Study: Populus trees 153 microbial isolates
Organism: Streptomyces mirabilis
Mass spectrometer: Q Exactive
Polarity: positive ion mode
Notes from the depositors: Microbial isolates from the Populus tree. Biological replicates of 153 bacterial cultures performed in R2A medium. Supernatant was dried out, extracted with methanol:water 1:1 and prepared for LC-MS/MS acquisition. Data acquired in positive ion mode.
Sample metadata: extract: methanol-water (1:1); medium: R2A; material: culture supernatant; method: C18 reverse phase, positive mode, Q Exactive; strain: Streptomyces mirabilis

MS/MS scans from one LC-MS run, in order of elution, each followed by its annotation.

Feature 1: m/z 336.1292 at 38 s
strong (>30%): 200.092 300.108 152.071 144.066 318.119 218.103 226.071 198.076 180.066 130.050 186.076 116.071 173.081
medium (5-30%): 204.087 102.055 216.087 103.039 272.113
The ion is C13H22NO9+. (p = 1.00)

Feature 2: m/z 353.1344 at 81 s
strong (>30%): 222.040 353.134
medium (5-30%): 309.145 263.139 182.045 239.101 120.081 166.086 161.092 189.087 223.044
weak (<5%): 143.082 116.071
Fragment formulas: 309.145 C15H21N2O5+, 263.139 C14H19N2O3+, 222.040 C10H8NO5+. C16H21N2O7+; most likely C16H20N2O7 as [M+H]+. No structure assigned. (p = 0.85)

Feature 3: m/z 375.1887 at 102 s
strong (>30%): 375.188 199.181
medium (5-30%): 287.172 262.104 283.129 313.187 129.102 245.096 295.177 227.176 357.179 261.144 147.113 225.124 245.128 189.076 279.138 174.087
C15H27N4O7+; most likely C15H26N4O7 as [M+H]+. No structure assigned. (p = 0.90)

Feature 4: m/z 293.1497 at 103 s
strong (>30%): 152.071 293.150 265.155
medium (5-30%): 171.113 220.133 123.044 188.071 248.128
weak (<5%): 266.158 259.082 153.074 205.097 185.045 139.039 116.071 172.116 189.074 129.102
Fragment formulas: 265.155 C14H21N2O3+, 152.071 C8H10NO2+. C15H21N2O4+; most likely C15H20N2O4 as [M+H]+. No structure assigned. (p = 0.99).
Candidates for C15H20N2O4 [M+H]+, with the chance of each: CC(C)CC1NC(=O)C(Cc2ccc(O)c(O)c2)NC1=O (in silico) (0.21) | not listed (0.79)

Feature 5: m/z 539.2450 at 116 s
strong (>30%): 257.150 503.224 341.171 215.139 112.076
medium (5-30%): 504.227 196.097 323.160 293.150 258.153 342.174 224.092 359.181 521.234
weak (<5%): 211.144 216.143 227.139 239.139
Fragment formulas: 503.224 C22H35N2O11+, 341.171 C16H25N2O6+, 257.150 C12H21N2O4+, 215.139 C10H19N2O3+. C22H39N2O13+; most likely C22H38N2O13 as [M+H]+. No structure assigned. (p = 0.96)

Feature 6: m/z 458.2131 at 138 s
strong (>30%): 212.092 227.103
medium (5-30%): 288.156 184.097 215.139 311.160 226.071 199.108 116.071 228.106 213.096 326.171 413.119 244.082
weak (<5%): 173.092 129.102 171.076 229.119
Fragment formulas: 311.160 C15H23N2O5+, 288.156 C12H22N3O5+, 227.103 C10H15N2O4+, 215.139 C10H19N2O3+, 212.092 C10H14NO4+, 184.097 C9H14NO3+. C20H32N3O9+; most likely C20H31N3O9 as [M+H]+. No structure assigned. (p = 0.93)

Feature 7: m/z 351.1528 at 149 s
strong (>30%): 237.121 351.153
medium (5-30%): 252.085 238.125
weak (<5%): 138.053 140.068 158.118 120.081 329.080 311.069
Peaks explained: 252.085 C10H15NNaO5+, 237.121 C10H18N2NaO3+, 138.053 C5H9NNaO2+. C15H24N2NaO6+; most likely C15H24N2O6 as [M+Na]+. No structure assigned. Class: Carboxylic acids and derivatives. (p = 0.99)

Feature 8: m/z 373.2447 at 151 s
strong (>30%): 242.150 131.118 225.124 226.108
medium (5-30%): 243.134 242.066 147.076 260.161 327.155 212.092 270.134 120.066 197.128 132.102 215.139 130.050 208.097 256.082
C17H33N4O5+; most likely C17H32N4O5 as [M+H]+. No structure assigned. (p = 0.99)

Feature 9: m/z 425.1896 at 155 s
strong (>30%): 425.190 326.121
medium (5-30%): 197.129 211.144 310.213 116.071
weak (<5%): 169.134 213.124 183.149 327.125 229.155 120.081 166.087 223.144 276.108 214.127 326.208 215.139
C18H30N2NaO8+; most likely C18H30N2O8 as [M+Na]+. No structure assigned. Class: Carboxylic acids and derivatives. Another ion of the same compound would help confirm this. (p = 0.91)

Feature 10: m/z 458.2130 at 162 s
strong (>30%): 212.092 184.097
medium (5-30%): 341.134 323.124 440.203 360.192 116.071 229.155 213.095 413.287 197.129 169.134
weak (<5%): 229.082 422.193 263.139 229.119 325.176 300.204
C20H32N3O9+; most likely C20H31N3O9 as [M+H]+. No structure assigned. Class: Carboxylic acids and derivatives. (p = 0.95)

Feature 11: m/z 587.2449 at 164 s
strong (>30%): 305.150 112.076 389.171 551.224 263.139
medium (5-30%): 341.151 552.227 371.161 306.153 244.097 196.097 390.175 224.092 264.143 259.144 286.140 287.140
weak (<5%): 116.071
C26H39N2O13+; most likely C26H38N2O13 as [M+H]+. No structure assigned. (p = 0.93)

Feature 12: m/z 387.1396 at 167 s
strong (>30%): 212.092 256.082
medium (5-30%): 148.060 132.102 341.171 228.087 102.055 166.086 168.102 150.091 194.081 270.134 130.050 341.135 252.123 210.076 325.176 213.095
Fragments: 256.082 C11H14NO6+, 212.092 C10H14NO4+. C16H23N2O9+; most likely C16H22N2O9 as [M+H]+. No structure assigned. Class: Carboxylic acids and derivatives. (p = 0.96)

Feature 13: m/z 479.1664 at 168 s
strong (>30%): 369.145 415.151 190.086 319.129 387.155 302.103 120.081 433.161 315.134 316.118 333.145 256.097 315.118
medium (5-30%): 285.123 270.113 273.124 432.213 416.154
C22H27N2O10+; most likely C22H26N2O10 as [M+H]+. No structure assigned. (p = 0.90)

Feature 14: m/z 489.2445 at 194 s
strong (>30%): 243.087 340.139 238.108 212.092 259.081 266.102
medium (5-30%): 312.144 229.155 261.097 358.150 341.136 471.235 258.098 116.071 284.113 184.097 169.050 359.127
Fragments: 340.139 C16H22NO7+, 266.102 C13H16NO5+, 259.081 C11H15O7+, 243.087 C11H15O6+, 238.108 C12H16NO4+, 212.092 C10H14NO4+. C22H37N2O10+; most likely C22H36N2O10 as [M+H]+. No structure assigned. Class: Carboxylic acids and derivatives. (p = 0.95)

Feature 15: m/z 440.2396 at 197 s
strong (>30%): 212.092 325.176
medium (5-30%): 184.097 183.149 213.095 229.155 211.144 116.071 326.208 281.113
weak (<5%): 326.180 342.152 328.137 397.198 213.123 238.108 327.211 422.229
C21H34N3O7+; most likely C21H33N3O7 as [M+H]+. No structure assigned. (p = 0.97)

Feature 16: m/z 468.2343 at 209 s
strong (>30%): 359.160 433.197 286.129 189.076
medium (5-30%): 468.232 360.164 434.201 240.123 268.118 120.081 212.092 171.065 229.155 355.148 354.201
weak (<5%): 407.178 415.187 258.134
Peaks explained: 433.197 C22H29N2O7+, 359.160 C19H23N2O5+. C22H34N3O8+; most likely C22H30N2O8 as [M+NH4]+. No structure assigned. Class: Carboxylic acids and derivatives. (p = 0.97)

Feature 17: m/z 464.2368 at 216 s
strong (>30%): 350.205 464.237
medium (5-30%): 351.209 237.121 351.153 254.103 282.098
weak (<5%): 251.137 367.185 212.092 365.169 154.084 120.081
Peaks explained: 351.153 C15H24N2NaO6+, 350.205 C16H29N3NaO4+, 254.103 C12H16NO5+, 237.121 C10H18N2NaO3+. C21H35N3NaO7+; most likely C21H35N3O7 as [M+Na]+. No structure assigned. Class: Carboxylic acids and derivatives. (p = 0.96)

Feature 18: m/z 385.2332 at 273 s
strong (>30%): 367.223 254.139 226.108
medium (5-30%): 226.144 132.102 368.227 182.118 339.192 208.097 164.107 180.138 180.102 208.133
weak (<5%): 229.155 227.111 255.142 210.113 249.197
C19H33N2O6+; most likely C19H32N2O6 as [M+H]+. No structure assigned. Class: Carboxylic acids and derivatives. (p = 0.97)

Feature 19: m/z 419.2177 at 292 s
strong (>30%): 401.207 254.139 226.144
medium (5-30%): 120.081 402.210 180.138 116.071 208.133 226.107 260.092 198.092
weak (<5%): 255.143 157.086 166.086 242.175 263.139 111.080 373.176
Assigned ions: 401.207 C22H29N2O5+, 254.139 C13H20NO4+, 226.144 C12H20NO3+, 120.081 C8H10N+. C22H31N2O6+; most likely C22H30N2O6 as [M+H]+. No structure assigned. (p = 0.97)
